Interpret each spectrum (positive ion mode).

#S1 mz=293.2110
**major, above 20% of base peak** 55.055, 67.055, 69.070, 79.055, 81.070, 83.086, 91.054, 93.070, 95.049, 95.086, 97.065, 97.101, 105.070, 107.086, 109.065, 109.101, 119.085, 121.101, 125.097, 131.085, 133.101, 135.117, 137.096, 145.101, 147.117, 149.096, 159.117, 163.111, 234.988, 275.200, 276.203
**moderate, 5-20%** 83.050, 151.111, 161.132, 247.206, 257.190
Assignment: FA 18:3;O2, C18H30O4, [M+H-H2O]+ (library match). Belongs to fatty acid. It comes off at 3.3 min.
Peaks: 55.055 = C4H7+ | 67.055 = C5H7+ | 69.070 = C5H9+ | 79.055 = C6H7+ | 81.070 = C6H9+ | 83.050 = C5H7O+ | 83.086 = C6H11+ | 91.054 = C7H7+ | 93.070 = C7H9+ | 95.049 = C6H7O+ loss of C12H22O2 | 95.086 = C7H11+ loss of C11H18O3 | 97.065 = C6H9O+ loss of C12H20O2 | 97.101 = C7H13+ loss of C11H16O3 | 105.070 = C8H9+ loss of C10H20O3 | 107.086 = C8H11+ loss of C10H18O3 | 109.065 = C7H9O+ loss of C11H20O2 | 109.101 = C8H13+ loss of C10H16O3 | 119.085 = C9H11+ loss of C9H18O3 | 125.097 = C8H13O+ loss of C10H16O2 | 131.085 = C10H11+ loss of C8H18O3 | 137.096 = C9H13O+ loss of C9H16O2 | 145.101 = C11H13+ loss of C7H16O3 | 147.117 = C11H15+ loss of C7H14O3 | 149.096 = C10H13O+ loss of C8H16O2 | 151.111 = C10H15O+ loss of C8H14O2 | 159.117 = C12H15+ loss of C6H14O3 | 161.132 = C12H17+ loss of C6H12O3 | 163.111 = C11H15O+ loss of C7H14O2 | 247.206 = C17H27O+ loss of CH2O2 | 257.190 = C18H25O+ loss of 2 H2O

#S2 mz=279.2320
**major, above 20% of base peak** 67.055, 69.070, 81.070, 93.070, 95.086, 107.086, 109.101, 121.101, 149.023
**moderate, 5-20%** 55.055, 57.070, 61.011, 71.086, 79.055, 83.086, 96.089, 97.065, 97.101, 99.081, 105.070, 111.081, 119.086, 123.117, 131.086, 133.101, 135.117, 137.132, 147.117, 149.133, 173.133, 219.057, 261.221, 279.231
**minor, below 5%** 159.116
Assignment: [M+H-H2O]+ of FA 18:2;O, C18H32O3; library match, given at the level the spectrum supports. The places of the oxygens and of any double bond are not determined. Belongs to fatty acid. It comes off at 5.0 min.
Peaks: 55.055 = C4H7+ | 57.070 = C4H9+ | 67.055 = C5H7+ | 69.070 = C5H9+ | 71.086 = C5H11+ | 79.055 = C6H7+ | 81.070 = C6H9+ loss of C12H22O2 | 83.086 = C6H11+ loss of C12H20O2 | 93.070 = C7H9+ loss of C11H22O2 | 95.086 = C7H11+ loss of C11H20O2 | 97.065 = C6H9O+ loss of C12H22O | 97.101 = C7H13+ loss of C11H18O2 | 99.081 = C6H11O+ loss of C12H20O | 105.070 = C8H9+ loss of C10H22O2 | 107.086 = C8H11+ loss of C10H20O2 | 109.101 = C8H13+ loss of C10H18O2 | 111.081 = C7H11O+ loss of C11H20O | 119.086 = C9H11+ loss of C9H20O2 | 123.117 = C9H15+ loss of C9H16O2 | 131.086 = C10H11+ loss of C8H20O2 | 137.132 = C10H17+ loss of C8H14O2 | 147.117 = C11H15+ loss of C7H16O2 | 149.133 = C11H17+ loss of C7H14O2 | 261.221 = C18H29O+ loss of H2O | 279.231 = C18H31O2+ precursor

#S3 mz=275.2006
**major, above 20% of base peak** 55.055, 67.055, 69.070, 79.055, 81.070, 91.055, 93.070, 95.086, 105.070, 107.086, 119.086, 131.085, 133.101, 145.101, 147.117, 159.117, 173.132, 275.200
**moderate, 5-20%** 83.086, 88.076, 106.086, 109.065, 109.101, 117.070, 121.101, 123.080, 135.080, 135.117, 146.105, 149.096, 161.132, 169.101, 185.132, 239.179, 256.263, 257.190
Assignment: FA 18:4;O, C18H28O3, [M+H-H2O]+ (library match). Compound class: fatty acid. It comes off at 4.3 min.
Peaks: 55.055 = C4H7+ | 67.055 = C5H7+ | 69.070 = C5H9+ | 79.055 = C6H7+ loss of C12H20O2 | 81.070 = C6H9+ loss of C12H18O2 | 83.086 = C6H11+ loss of C12H16O2 | 91.055 = C7H7+ loss of C11H20O2 | 93.070 = C7H9+ loss of C11H18O2 | 95.086 = C7H11+ loss of C11H16O2 | 105.070 = C8H9+ loss of C10H18O2 | 107.086 = C8H11+ loss of C10H16O2 | 109.065 = C7H9O+ loss of C11H18O | 109.101 = C8H13+ loss of C10H14O2 | 117.070 = C9H9+ loss of C9H18O2 | 119.086 = C9H11+ loss of C9H16O2 | 123.080 = C8H11O+ loss of C10H16O | 131.085 = C10H11+ loss of C8H16O2 | 135.080 = C9H11O+ loss of C9H16O | 145.101 = C11H13+ loss of C7H14O2 | 147.117 = C11H15+ loss of C7H12O2 | 149.096 = C10H13O+ loss of C8H14O | 159.117 = C12H15+ loss of C6H12O2 | 161.132 = C12H17+ loss of C6H10O2 | 173.132 = C13H17+ loss of C5H10O2 | 185.132 = C14H17+ loss of C4H10O2 | 257.190 = C18H25O+ loss of H2O | 275.200 = C18H27O2+ precursor

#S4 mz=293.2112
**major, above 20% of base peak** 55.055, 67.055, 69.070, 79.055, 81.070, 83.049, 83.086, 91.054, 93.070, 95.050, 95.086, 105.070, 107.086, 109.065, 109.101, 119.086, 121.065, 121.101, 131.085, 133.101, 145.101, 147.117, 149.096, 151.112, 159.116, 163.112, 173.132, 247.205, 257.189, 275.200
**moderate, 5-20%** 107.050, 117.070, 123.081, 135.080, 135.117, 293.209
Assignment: Lipid FA 18:2;O3 (C18H32O5, [M+H-2H2O]+), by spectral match. It comes off at 5.1 min.
Peaks: 55.055 = C4H7+ | 67.055 = C5H7+ | 69.070 = C5H9+ | 79.055 = C6H7+ | 81.070 = C6H9+ | 83.086 = C6H11+ | 91.054 = C7H7+ | 93.070 = C7H9+ | 95.050 = C6H7O+ loss of C12H22O2 | 95.086 = C7H11+ loss of C11H18O3 | 105.070 = C8H9+ loss of C10H20O3 | 107.050 = C7H7O+ loss of C11H22O2 | 107.086 = C8H11+ loss of C10H18O3 | 109.065 = C7H9O+ loss of C11H20O2 | 109.101 = C8H13+ loss of C10H16O3 | 117.070 = C9H9+ loss of C9H20O3 | 119.086 = C9H11+ loss of C9H18O3 | 121.065 = C8H9O+ loss of C10H20O2 | 123.081 = C8H11O+ loss of C10H18O2 | 131.085 = C10H11+ loss of C8H18O3 | 135.080 = C9H11O+ loss of C9H18O2 | 145.101 = C11H13+ loss of C7H16O3 | 147.117 = C11H15+ loss of C7H14O3 | 149.096 = C10H13O+ loss of C8H16O2 | 151.112 = C10H15O+ loss of C8H14O2 | 159.116 = C12H15+ loss of C6H14O3 | 163.112 = C11H15O+ loss of C7H14O2 | 173.132 = C13H17+ loss of C5H12O3 | 247.205 = C17H27O+ loss of CH2O2 | 275.200 = C18H27O2+ loss of H2O | 293.209 = C18H29O3+ precursor

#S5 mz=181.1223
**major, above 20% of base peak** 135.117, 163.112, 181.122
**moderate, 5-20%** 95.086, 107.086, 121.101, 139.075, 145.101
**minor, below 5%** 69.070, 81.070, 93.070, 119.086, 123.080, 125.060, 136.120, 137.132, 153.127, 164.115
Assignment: Neutral formula C11H16O2 ([M+H]+); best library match Dihydroactinidiolide, SMILES C1CC(C)(C)C2=CC(=O)OC2(C)C1. Belongs to Benzofurans. It comes off at 3.7 min.
Peaks: 69.070 = C5H9+ loss of C6H8O2 | 81.070 = C6H9+ loss of C5H8O2 | 93.070 = C7H9+ loss of C4H8O2 | 95.086 = C7H11+ loss of C4H6O2 | 107.086 = C8H11+ loss of C3H6O2 | 119.086 = C9H11+ loss of C2H6O2 | 123.080 = C8H11O+ loss of C3H6O | 125.060 = C7H9O2+ loss of C4H8 | 137.132 = C10H17+ loss of CO2 | 139.075 = C8H11O2+ loss of C3H6 | 145.101 = C11H13+ loss of 2 H2O | 153.127 = C10H17O+ loss of CO | 163.112 = C11H15O+ loss of H2O | 181.122 = C11H17O2+ precursor

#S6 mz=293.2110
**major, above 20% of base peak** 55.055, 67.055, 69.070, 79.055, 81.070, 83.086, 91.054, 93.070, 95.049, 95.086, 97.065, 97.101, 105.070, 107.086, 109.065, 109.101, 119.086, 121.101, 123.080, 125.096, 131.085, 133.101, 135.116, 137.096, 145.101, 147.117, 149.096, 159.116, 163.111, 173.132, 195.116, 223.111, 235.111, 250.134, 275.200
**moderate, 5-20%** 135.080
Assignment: FA 18:2;O3, C18H32O5, [M+H-2H2O]+ (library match). The places of the oxygens and of any double bond are not determined. Class: fatty acid. It comes off at 3.3 min.
Peaks: 55.055 = C4H7+ | 67.055 = C5H7+ | 69.070 = C5H9+ | 79.055 = C6H7+ | 81.070 = C6H9+ | 83.086 = C6H11+ | 91.054 = C7H7+ | 93.070 = C7H9+ | 95.049 = C6H7O+ loss of C12H22O2 | 95.086 = C7H11+ loss of C11H18O3 | 97.065 = C6H9O+ loss of C12H20O2 | 97.101 = C7H13+ loss of C11H16O3 | 105.070 = C8H9+ loss of C10H20O3 | 107.086 = C8H11+ loss of C10H18O3 | 109.065 = C7H9O+ loss of C11H20O2 | 109.101 = C8H13+ loss of C10H16O3 | 119.086 = C9H11+ loss of C9H18O3 | 123.080 = C8H11O+ loss of C10H18O2 | 125.096 = C8H13O+ loss of C10H16O2 | 131.085 = C10H11+ loss of C8H18O3 | 135.080 = C9H11O+ loss of C9H18O2 | 137.096 = C9H13O+ loss of C9H16O2 | 145.101 = C11H13+ loss of C7H16O3 | 147.117 = C11H15+ loss of C7H14O3 | 149.096 = C10H13O+ loss of C8H16O2 | 159.116 = C12H15+ loss of C6H14O3 | 163.111 = C11H15O+ loss of C7H14O2

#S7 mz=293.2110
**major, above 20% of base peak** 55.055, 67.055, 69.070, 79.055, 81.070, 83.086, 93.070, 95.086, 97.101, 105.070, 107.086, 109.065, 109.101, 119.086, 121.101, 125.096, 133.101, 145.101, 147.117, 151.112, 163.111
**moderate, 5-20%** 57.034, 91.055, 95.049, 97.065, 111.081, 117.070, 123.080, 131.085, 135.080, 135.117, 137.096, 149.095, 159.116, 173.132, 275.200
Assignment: [M+H-H2O]+ of FA 18:3;O2, C18H30O4; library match, given at the level the spectrum supports. Class: fatty acid. It comes off at 3.7 min.
Peaks: 55.055 = C4H7+ | 57.034 = C3H5O+ | 67.055 = C5H7+ | 69.070 = C5H9+ | 79.055 = C6H7+ | 81.070 = C6H9+ | 83.086 = C6H11+ | 91.055 = C7H7+ | 93.070 = C7H9+ | 95.049 = C6H7O+ loss of C12H22O2 | 95.086 = C7H11+ loss of C11H18O3 | 97.065 = C6H9O+ loss of C12H20O2 | 97.101 = C7H13+ loss of C11H16O3 | 105.070 = C8H9+ loss of C10H20O3 | 107.086 = C8H11+ loss of C10H18O3 | 109.065 = C7H9O+ loss of C11H20O2 | 109.101 = C8H13+ loss of C10H16O3 | 111.081 = C7H11O+ loss of C11H18O2 | 117.070 = C9H9+ loss of C9H20O3 | 119.086 = C9H11+ loss of C9H18O3 | 123.080 = C8H11O+ loss of C10H18O2 | 125.096 = C8H13O+ loss of C10H16O2 | 131.085 = C10H11+ loss of C8H18O3 | 135.080 = C9H11O+ loss of C9H18O2 | 137.096 = C9H13O+ loss of C9H16O2 | 145.101 = C11H13+ loss of C7H16O3 | 147.117 = C11H15+ loss of C7H14O3 | 149.095 = C10H13O+ loss of C8H16O2 | 151.112 = C10H15O+ loss of C8H14O2 | 159.116 = C12H15+ loss of C6H14O3 | 163.111 = C11H15O+ loss of C7H14O2 | 275.200 = C18H27O2+ loss of H2O

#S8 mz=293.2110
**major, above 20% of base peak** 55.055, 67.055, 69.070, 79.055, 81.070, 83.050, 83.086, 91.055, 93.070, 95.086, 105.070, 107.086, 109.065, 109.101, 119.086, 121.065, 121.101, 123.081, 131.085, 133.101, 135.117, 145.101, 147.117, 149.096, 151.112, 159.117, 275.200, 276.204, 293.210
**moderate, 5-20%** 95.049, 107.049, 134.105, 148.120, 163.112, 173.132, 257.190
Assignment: Lipid FA 18:2;O3 (C18H32O5, [M+H-2H2O]+), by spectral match. It comes off at 5.1 min.
Peaks: 55.055 = C4H7+ | 67.055 = C5H7+ | 69.070 = C5H9+ | 79.055 = C6H7+ | 81.070 = C6H9+ | 83.086 = C6H11+ | 91.055 = C7H7+ | 93.070 = C7H9+ | 95.049 = C6H7O+ loss of C12H22O2 | 95.086 = C7H11+ loss of C11H18O3 | 105.070 = C8H9+ loss of C10H20O3 | 107.049 = C7H7O+ loss of C11H22O2 | 107.086 = C8H11+ loss of C10H18O3 | 109.065 = C7H9O+ loss of C11H20O2 | 109.101 = C8H13+ loss of C10H16O3 | 119.086 = C9H11+ loss of C9H18O3 | 121.065 = C8H9O+ loss of C10H20O2 | 123.081 = C8H11O+ loss of C10H18O2 | 131.085 = C10H11+ loss of C8H18O3 | 145.101 = C11H13+ loss of C7H16O3 | 147.117 = C11H15+ loss of C7H14O3 | 149.096 = C10H13O+ loss of C8H16O2 | 151.112 = C10H15O+ loss of C8H14O2 | 159.117 = C12H15+ loss of C6H14O3 | 163.112 = C11H15O+ loss of C7H14O2 | 173.132 = C13H17+ loss of C5H12O3 | 257.190 = C18H25O+ loss of 2 H2O | 275.200 = C18H27O2+ loss of H2O | 293.210 = C18H29O3+ precursor

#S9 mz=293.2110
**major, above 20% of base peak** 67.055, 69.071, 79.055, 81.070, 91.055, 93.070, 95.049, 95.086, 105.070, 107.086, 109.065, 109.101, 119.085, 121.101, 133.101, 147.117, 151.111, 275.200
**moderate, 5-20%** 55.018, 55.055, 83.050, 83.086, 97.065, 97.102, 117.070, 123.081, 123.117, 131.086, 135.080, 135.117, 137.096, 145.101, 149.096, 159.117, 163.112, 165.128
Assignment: Lipid FA 18:3;O2 (C18H30O4, [M+H-H2O]+), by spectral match. (fatty acid). It comes off at 4.7 min.
Peaks: 55.018 = C3H3O+ | 55.055 = C4H7+ | 67.055 = C5H7+ | 69.071 = C5H9+ | 79.055 = C6H7+ | 81.070 = C6H9+ | 83.050 = C5H7O+ | 83.086 = C6H11+ | 91.055 = C7H7+ | 93.070 = C7H9+ | 95.049 = C6H7O+ loss of C12H22O2 | 95.086 = C7H11+ loss of C11H18O3 | 97.065 = C6H9O+ loss of C12H20O2 | 97.102 = C7H13+ loss of C11H16O3 | 105.070 = C8H9+ loss of C10H20O3 | 107.086 = C8H11+ loss of C10H18O3 | 109.065 = C7H9O+ loss of C11H20O2 | 109.101 = C8H13+ loss of C10H16O3 | 117.070 = C9H9+ loss of C9H20O3 | 119.085 = C9H11+ loss of C9H18O3 | 123.081 = C8H11O+ loss of C10H18O2 | 123.117 = C9H15+ loss of C9H14O3 | 131.086 = C10H11+ loss of C8H18O3 | 135.080 = C9H11O+ loss of C9H18O2 | 137.096 = C9H13O+ loss of C9H16O2 | 145.101 = C11H13+ loss of C7H16O3 | 147.117 = C11H15+ loss of C7H14O3 | 149.096 = C10H13O+ loss of C8H16O2 | 151.111 = C10H15O+ loss of C8H14O2 | 159.117 = C12H15+ loss of C6H14O3 | 163.112 = C11H15O+ loss of C7H14O2 | 275.200 = C18H27O2+ loss of H2O

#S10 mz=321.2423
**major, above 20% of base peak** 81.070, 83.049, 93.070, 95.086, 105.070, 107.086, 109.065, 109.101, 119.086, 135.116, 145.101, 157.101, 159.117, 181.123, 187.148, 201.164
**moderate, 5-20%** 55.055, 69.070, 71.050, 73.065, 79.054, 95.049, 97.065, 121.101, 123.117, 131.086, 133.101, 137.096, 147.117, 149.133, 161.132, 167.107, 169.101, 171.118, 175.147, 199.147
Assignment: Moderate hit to Grindelic acid, CC1=CCC2C(C)(C)CCCC2(C)C12CCC(C)(CC(=O)O)O2; C20H32O3 as [M+H]+. The formula is firmer than the structure. Class: Prenol lipids. It comes off at 3.5 min.
Peaks: 55.055 = C4H7+ | 69.070 = C5H9+ | 71.050 = C4H7O+ | 73.065 = C4H9O+ | 79.054 = C6H7+ | 81.070 = C6H9+ | 93.070 = C7H9+ | 95.049 = C6H7O+ | 95.086 = C7H11+ | 97.065 = C6H9O+ | 105.070 = C8H9+ | 107.086 = C8H11+ | 109.101 = C8H13+ | 119.086 = C9H11+ | 131.086 = C10H11+ loss of C10H22O3 | 137.096 = C9H13O+ loss of C11H20O2 | 145.101 = C11H13+ loss of C9H20O3 | 147.117 = C11H15+ loss of C9H18O3 | 149.133 = C11H17+ loss of C9H16O3 | 157.101 = C12H13+ loss of C8H20O3 | 159.117 = C12H15+ loss of C8H18O3 | 161.132 = C12H17+ loss of C8H16O3 | 171.118 = C13H15+ loss of C7H18O3 | 187.148 = C14H19+ loss of C6H14O3 | 201.164 = C15H21+ loss of C5H12O3

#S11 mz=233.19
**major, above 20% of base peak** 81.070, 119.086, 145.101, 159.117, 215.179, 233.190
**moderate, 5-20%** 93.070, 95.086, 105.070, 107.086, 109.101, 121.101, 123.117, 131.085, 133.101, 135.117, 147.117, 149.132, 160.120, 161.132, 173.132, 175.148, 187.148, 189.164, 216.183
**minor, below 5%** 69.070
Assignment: Sclareolide, C16H26O2, [M+H-H2O]+, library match (level 2). SMILES C1CC2C(C)(C)CCCC2(C)C2CC(=O)OC12C. Compound class: Organoheterocyclic compounds / Naphthofurans. It comes off at 4.8 min.
Peaks: 69.070 = C5H9+ loss of C11H16O | 81.070 = C6H9+ loss of C10H16O | 93.070 = C7H9+ loss of C9H16O | 95.086 = C7H11+ loss of C9H14O | 105.070 = C8H9+ loss of C8H16O | 107.086 = C8H11+ loss of C8H14O | 109.101 = C8H13+ loss of C8H12O | 119.086 = C9H11+ loss of C7H14O | 123.117 = C9H15+ loss of C7H10O | 131.085 = C10H11+ loss of C6H14O | 145.101 = C11H13+ loss of C5H12O | 147.117 = C11H15+ loss of C5H10O | 149.132 = C11H17+ loss of C5H8O | 159.117 = C12H15+ loss of C4H10O | 161.132 = C12H17+ loss of C4H8O | 173.132 = C13H17+ loss of C3H8O | 175.148 = C13H19+ loss of C3H6O | 187.148 = C14H19+ loss of C2H6O | 189.164 = C14H21+ loss of C2H4O | 215.179 = C16H23+ loss of H2O | 233.190 = C16H25O+ precursor

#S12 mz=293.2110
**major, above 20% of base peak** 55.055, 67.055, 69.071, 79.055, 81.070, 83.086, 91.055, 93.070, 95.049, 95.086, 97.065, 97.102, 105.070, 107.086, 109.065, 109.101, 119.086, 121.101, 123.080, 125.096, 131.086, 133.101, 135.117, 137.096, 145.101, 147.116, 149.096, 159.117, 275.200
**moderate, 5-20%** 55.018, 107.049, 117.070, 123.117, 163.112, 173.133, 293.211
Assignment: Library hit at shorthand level: FA 18:3;O2 | C18H30O4 | [M+H-H2O]+. It comes off at 4.7 min.
Peaks: 55.018 = C3H3O+ | 55.055 = C4H7+ | 67.055 = C5H7+ | 69.071 = C5H9+ | 79.055 = C6H7+ | 81.070 = C6H9+ | 83.086 = C6H11+ | 91.055 = C7H7+ | 93.070 = C7H9+ | 95.049 = C6H7O+ loss of C12H22O2 | 95.086 = C7H11+ loss of C11H18O3 | 97.065 = C6H9O+ loss of C12H20O2 | 97.102 = C7H13+ loss of C11H16O3 | 105.070 = C8H9+ loss of C10H20O3 | 107.049 = C7H7O+ loss of C11H22O2 | 107.086 = C8H11+ loss of C10H18O3 | 109.065 = C7H9O+ loss of C11H20O2 | 109.101 = C8H13+ loss of C10H16O3 | 117.070 = C9H9+ loss of C9H20O3 | 119.086 = C9H11+ loss of C9H18O3 | 123.080 = C8H11O+ loss of C10H18O2 | 123.117 = C9H15+ loss of C9H14O3 | 125.096 = C8H13O+ loss of C10H16O2 | 131.086 = C10H11+ loss of C8H18O3 | 137.096 = C9H13O+ loss of C9H16O2 | 145.101 = C11H13+ loss of C7H16O3 | 147.116 = C11H15+ loss of C7H14O3 | 149.096 = C10H13O+ loss of C8H16O2 | 159.117 = C12H15+ loss of C6H14O3 | 163.112 = C11H15O+ loss of C7H14O2 | 275.200 = C18H27O2+ loss of H2O | 293.211 = C18H29O3+ precursor

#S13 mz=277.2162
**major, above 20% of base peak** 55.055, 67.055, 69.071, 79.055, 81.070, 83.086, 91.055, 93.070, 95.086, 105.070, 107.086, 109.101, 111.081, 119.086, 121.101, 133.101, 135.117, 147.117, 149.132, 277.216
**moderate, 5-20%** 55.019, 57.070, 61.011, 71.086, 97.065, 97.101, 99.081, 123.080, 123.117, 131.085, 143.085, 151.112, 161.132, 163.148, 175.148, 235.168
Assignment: [M+H-H2O]+ of FA 18:3;O, C18H30O3; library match, given at the level the spectrum supports. The places of the oxygens and of any double bond are not determined. It comes off at 5.0 min.
Peaks: 55.019 = C3H3O+ | 55.055 = C4H7+ | 57.070 = C4H9+ | 67.055 = C5H7+ | 69.071 = C5H9+ | 79.055 = C6H7+ loss of C12H22O2 | 81.070 = C6H9+ loss of C12H20O2 | 83.086 = C6H11+ loss of C12H18O2 | 91.055 = C7H7+ loss of C11H22O2 | 93.070 = C7H9+ loss of C11H20O2 | 95.086 = C7H11+ loss of C11H18O2 | 97.065 = C6H9O+ loss of C12H20O | 97.101 = C7H13+ loss of C11H16O2 | 105.070 = C8H9+ loss of C10H20O2 | 107.086 = C8H11+ loss of C10H18O2 | 109.101 = C8H13+ loss of C10H16O2 | 111.081 = C7H11O+ loss of C11H18O | 119.086 = C9H11+ loss of C9H18O2 | 123.080 = C8H11O+ loss of C10H18O | 123.117 = C9H15+ loss of C9H14O2 | 131.085 = C10H11+ loss of C8H18O2 | 147.117 = C11H15+ loss of C7H14O2 | 149.132 = C11H17+ loss of C7H12O2 | 151.112 = C10H15O+ loss of C8H14O | 161.132 = C12H17+ loss of C6H12O2 | 163.148 = C12H19+ loss of C6H10O2 | 175.148 = C13H19+ loss of C5H10O2 | 277.216 = C18H29O2+ precursor

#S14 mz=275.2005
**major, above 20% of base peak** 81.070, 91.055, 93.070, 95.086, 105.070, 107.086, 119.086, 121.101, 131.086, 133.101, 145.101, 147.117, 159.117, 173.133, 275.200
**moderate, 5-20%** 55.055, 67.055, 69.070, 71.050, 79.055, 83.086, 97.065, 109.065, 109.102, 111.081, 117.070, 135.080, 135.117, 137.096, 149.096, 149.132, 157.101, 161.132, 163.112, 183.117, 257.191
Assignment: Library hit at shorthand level: FA 18:4;O | C18H28O3 | [M+H-H2O]+. (fatty acid). It comes off at 4.8 min.
Peaks: 55.055 = C4H7+ | 67.055 = C5H7+ | 69.070 = C5H9+ | 79.055 = C6H7+ loss of C12H20O2 | 81.070 = C6H9+ loss of C12H18O2 | 83.086 = C6H11+ loss of C12H16O2 | 91.055 = C7H7+ loss of C11H20O2 | 93.070 = C7H9+ loss of C11H18O2 | 95.086 = C7H11+ loss of C11H16O2 | 97.065 = C6H9O+ loss of C12H18O | 105.070 = C8H9+ loss of C10H18O2 | 107.086 = C8H11+ loss of C10H16O2 | 109.065 = C7H9O+ loss of C11H18O | 109.102 = C8H13+ loss of C10H14O2 | 117.070 = C9H9+ loss of C9H18O2 | 119.086 = C9H11+ loss of C9H16O2 | 131.086 = C10H11+ loss of C8H16O2 | 135.080 = C9H11O+ loss of C9H16O | 137.096 = C9H13O+ loss of C9H14O | 145.101 = C11H13+ loss of C7H14O2 | 147.117 = C11H15+ loss of C7H12O2 | 149.096 = C10H13O+ loss of C8H14O | 157.101 = C12H13+ loss of C6H14O2 | 159.117 = C12H15+ loss of C6H12O2 | 161.132 = C12H17+ loss of C6H10O2 | 163.112 = C11H15O+ loss of C7H12O | 173.133 = C13H17+ loss of C5H10O2 | 257.191 = C18H25O+ loss of H2O | 275.200 = C18H27O2+ precursor

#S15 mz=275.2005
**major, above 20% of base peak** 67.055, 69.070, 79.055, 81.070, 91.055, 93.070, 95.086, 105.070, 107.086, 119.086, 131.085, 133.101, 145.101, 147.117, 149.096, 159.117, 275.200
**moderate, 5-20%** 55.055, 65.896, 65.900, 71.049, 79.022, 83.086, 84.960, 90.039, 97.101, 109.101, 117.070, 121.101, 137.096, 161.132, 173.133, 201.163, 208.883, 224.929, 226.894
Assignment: [M+H-H2O]+ of FA 18:4;O, C18H28O3; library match, given at the level the spectrum supports. It comes off at 3.7 min.
Peaks: 55.055 = C4H7+ | 67.055 = C5H7+ | 69.070 = C5H9+ | 79.055 = C6H7+ loss of C12H20O2 | 81.070 = C6H9+ loss of C12H18O2 | 83.086 = C6H11+ loss of C12H16O2 | 91.055 = C7H7+ loss of C11H20O2 | 93.070 = C7H9+ loss of C11H18O2 | 95.086 = C7H11+ loss of C11H16O2 | 97.101 = C7H13+ loss of C11H14O2 | 105.070 = C8H9+ loss of C10H18O2 | 107.086 = C8H11+ loss of C10H16O2 | 109.101 = C8H13+ loss of C10H14O2 | 117.070 = C9H9+ loss of C9H18O2 | 119.086 = C9H11+ loss of C9H16O2 | 131.085 = C10H11+ loss of C8H16O2 | 137.096 = C9H13O+ loss of C9H14O | 145.101 = C11H13+ loss of C7H14O2 | 147.117 = C11H15+ loss of C7H12O2 | 149.096 = C10H13O+ loss of C8H14O | 159.117 = C12H15+ loss of C6H12O2 | 161.132 = C12H17+ loss of C6H10O2 | 173.133 = C13H17+ loss of C5H10O2 | 275.200 = C18H27O2+ precursor

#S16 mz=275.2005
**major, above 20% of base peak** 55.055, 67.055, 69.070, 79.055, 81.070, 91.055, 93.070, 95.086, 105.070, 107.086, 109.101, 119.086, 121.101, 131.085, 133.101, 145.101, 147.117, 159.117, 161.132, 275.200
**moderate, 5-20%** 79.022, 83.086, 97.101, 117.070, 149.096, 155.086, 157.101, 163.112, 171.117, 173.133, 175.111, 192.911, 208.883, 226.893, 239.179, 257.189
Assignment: [M+H-H2O]+ of FA 18:4;O, C18H28O3; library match, given at the level the spectrum supports. It comes off at 3.9 min.
Peaks: 55.055 = C4H7+ | 67.055 = C5H7+ | 69.070 = C5H9+ | 79.055 = C6H7+ loss of C12H20O2 | 81.070 = C6H9+ loss of C12H18O2 | 83.086 = C6H11+ loss of C12H16O2 | 91.055 = C7H7+ loss of C11H20O2 | 93.070 = C7H9+ loss of C11H18O2 | 95.086 = C7H11+ loss of C11H16O2 | 97.101 = C7H13+ loss of C11H14O2 | 105.070 = C8H9+ loss of C10H18O2 | 107.086 = C8H11+ loss of C10H16O2 | 109.101 = C8H13+ loss of C10H14O2 | 117.070 = C9H9+ loss of C9H18O2 | 119.086 = C9H11+ loss of C9H16O2 | 131.085 = C10H11+ loss of C8H16O2 | 145.101 = C11H13+ loss of C7H14O2 | 147.117 = C11H15+ loss of C7H12O2 | 149.096 = C10H13O+ loss of C8H14O | 157.101 = C12H13+ loss of C6H14O2 | 159.117 = C12H15+ loss of C6H12O2 | 161.132 = C12H17+ loss of C6H10O2 | 163.112 = C11H15O+ loss of C7H12O | 171.117 = C13H15+ loss of C5H12O2 | 173.133 = C13H17+ loss of C5H10O2 | 275.200 = C18H27O2+ precursor

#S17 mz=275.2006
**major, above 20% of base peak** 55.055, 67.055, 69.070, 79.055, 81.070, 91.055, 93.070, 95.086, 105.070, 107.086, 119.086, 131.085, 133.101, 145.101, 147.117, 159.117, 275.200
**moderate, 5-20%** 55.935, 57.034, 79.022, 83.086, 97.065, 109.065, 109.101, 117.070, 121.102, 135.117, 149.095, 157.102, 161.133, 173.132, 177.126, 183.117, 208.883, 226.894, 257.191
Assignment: Lipid FA 18:4;O (C18H28O3, [M+H-H2O]+), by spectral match. Belongs to fatty acid. It comes off at 4.0 min.
Peaks: 55.055 = C4H7+ | 57.034 = C3H5O+ | 67.055 = C5H7+ | 69.070 = C5H9+ | 79.055 = C6H7+ loss of C12H20O2 | 81.070 = C6H9+ loss of C12H18O2 | 83.086 = C6H11+ loss of C12H16O2 | 91.055 = C7H7+ loss of C11H20O2 | 93.070 = C7H9+ loss of C11H18O2 | 95.086 = C7H11+ loss of C11H16O2 | 97.065 = C6H9O+ loss of C12H18O | 105.070 = C8H9+ loss of C10H18O2 | 107.086 = C8H11+ loss of C10H16O2 | 109.065 = C7H9O+ loss of C11H18O | 109.101 = C8H13+ loss of C10H14O2 | 117.070 = C9H9+ loss of C9H18O2 | 119.086 = C9H11+ loss of C9H16O2 | 131.085 = C10H11+ loss of C8H16O2 | 145.101 = C11H13+ loss of C7H14O2 | 147.117 = C11H15+ loss of C7H12O2 | 149.095 = C10H13O+ loss of C8H14O | 157.102 = C12H13+ loss of C6H14O2 | 159.117 = C12H15+ loss of C6H12O2 | 161.133 = C12H17+ loss of C6H10O2 | 173.132 = C13H17+ loss of C5H10O2 | 257.191 = C18H25O+ loss of H2O | 275.200 = C18H27O2+ precursor

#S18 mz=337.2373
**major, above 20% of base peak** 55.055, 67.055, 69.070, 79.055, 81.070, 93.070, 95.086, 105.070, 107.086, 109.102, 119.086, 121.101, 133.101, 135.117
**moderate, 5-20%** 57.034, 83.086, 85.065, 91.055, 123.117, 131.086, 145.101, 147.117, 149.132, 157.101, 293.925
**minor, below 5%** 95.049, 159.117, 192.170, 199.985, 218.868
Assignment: Prostaglandin H1, C20H34O5, [M+H-H2O]+, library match (level 2). SMILES CCCCCC(O)C=CC1C2CC(OO2)C1CCCCCCC(=O)O Isomers are not excluded. It comes off at 5.1 min.
Peaks: 55.055 = C4H7+ | 67.055 = C5H7+ | 69.070 = C5H9+ | 79.055 = C6H7+ | 81.070 = C6H9+ | 83.086 = C6H11+ | 85.065 = C5H9O+ | 91.055 = C7H7+ | 93.070 = C7H9+ | 95.086 = C7H11+ | 105.070 = C8H9+ | 107.086 = C8H11+ | 109.102 = C8H13+ | 119.086 = C9H11+ | 123.117 = C9H15+ | 131.086 = C10H11+ | 145.101 = C11H13+ loss of C9H20O4 | 147.117 = C11H15+ loss of C9H18O4 | 149.132 = C11H17+ loss of C9H16O4

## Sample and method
Sample origin: Euphorbiaceae
MS platform: Q-Exactive Plus
Preparation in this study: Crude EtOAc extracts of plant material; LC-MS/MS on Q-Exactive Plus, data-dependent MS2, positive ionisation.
Extract: ethyl acetate
Material: plant crude extract
Setting: New Caledonia
Method: Q-Exactive Plus, ddMS2, positive mode
Project: New Caledonian Euphorbiaceae part2
